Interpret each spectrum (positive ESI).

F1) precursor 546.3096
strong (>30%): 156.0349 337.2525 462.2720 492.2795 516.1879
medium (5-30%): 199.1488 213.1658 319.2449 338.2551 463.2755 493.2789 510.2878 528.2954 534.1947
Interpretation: Ion C27H48NO8S+, likely [M+H]+ of C27H47NO8S; structure open. RT 331 s.
Assigned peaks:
- 462.2720 = C26H40NO4S+ loss of CH8O4
- 319.2449 = C24H31+
- 213.1658 = C16H21+
- 199.1488 = C15H19+
Possible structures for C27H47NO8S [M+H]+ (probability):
- 0.36 CC(CCC(=O)NC(CO)CS(=O)(=O)O)C1CCC2C3C(O)CC4CC(O)CCC4(C)C3CC(O)C12C
- 0.64 something else

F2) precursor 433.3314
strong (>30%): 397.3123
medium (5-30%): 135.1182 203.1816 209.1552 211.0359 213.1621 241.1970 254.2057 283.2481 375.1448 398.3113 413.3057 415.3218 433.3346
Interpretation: The ion is C27H45O4+. RT 416 s.
Assigned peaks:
- 433.3346 = C27H45O4+ precursor
- 415.3218 = C27H43O3+ loss of H2O
- 397.3123 = C27H41O2+ loss of 2 H2O
- 254.2057 = C19H26+•
- 241.1970 = C18H25+
- 209.1552 = C13H21O2+
- 203.1816 = C15H23+
- 135.1182 = C10H15+

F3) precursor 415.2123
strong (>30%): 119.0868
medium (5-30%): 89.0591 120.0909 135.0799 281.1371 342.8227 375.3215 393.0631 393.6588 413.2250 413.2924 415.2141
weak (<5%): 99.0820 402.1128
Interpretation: The ion is C24H31O6+. RT 430 s.
Assigned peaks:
- 415.2141 = C24H31O6+ precursor
- 119.0868 = C9H11+
- 99.0820 = C6H11O+

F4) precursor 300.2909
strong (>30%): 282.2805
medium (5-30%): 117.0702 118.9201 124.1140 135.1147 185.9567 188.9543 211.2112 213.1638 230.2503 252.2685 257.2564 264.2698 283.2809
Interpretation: The ion is C18H38NO2+. RT 473 s.
Assigned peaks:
- 282.2805 = C18H36NO+ loss of H2O
- 264.2698 = C18H34N+ loss of 2 H2O
- 230.2503 = C14H32NO+ loss of C4H6O

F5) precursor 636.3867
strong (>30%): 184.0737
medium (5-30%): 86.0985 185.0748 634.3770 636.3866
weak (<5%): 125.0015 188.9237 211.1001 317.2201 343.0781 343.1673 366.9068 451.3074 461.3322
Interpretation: The ion is C31H59NO10P+. Likely class: Glycerophospholipids. RT 530 s.
Assigned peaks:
- 636.3866 = C31H59NO10P+ precursor
- 184.0737 = C9H12O4+•
- 125.0015 = C2H6O4P+

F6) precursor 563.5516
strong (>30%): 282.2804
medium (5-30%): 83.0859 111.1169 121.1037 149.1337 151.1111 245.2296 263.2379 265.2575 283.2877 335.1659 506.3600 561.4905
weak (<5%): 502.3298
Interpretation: The ion is C36H71N2O2+. RT 626 s.
Assigned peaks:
- 282.2804 = C18H36NO+
- 263.2379 = C18H31O+
- 245.2296 = C18H29+
- 149.1337 = C11H17+
- 111.1169 = C8H15+
- 83.0859 = C6H11+

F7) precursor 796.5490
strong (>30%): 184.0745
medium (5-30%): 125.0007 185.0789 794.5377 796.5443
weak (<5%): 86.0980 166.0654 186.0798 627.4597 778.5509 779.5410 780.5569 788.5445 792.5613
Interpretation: Ion C44H79NO9P+, likely [M+H]+ of C44H78NO9P; structure open. Likely class: Glycerophospholipids. RT 687 s.
Assigned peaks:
- 184.0745 = C5H15NO4P+
- 125.0007 = C2H6O4P+

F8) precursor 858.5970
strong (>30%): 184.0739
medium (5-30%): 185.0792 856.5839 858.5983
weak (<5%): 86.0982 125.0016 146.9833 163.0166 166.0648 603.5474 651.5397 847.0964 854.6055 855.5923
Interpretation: Ion C50H85NO8P+, likely [M+H]+ of C50H84NO8P; structure open. Likely class: Glycerophospholipids. RT 732 s.
Assigned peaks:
- 858.5983 = C50H85NO8P+ precursor
- 184.0739 = C5H15NO4P+

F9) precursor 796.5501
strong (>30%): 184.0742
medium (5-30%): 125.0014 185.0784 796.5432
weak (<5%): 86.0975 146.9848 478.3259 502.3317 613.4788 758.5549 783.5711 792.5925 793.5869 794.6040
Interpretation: Ion C44H79NO9P+, likely [M+H]+ of C44H78NO9P; structure open. Likely class: Glycerophospholipids. RT 760 s.
Assigned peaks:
- 184.0742 = C5H15NO4P+
- 125.0014 = C2H6O4P+

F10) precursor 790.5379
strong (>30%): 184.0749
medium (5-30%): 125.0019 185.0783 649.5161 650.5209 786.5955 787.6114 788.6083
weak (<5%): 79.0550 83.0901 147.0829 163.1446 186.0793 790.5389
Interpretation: The ion is C45H77NO8P+. Likely class: Glycerophospholipids. RT 798 s.
Assigned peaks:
- 790.5389 = C45H77NO8P+ precursor
- 650.5209 = C42H68NO4+
- 184.0749 = C5H15NO4P+

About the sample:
Source: Mus musculus
Mass spectrometer: maXis 4G
Preparation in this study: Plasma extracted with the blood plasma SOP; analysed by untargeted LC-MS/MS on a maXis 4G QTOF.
Group: germ-free mouse
Title: Nobel twin study blood plasma
Repository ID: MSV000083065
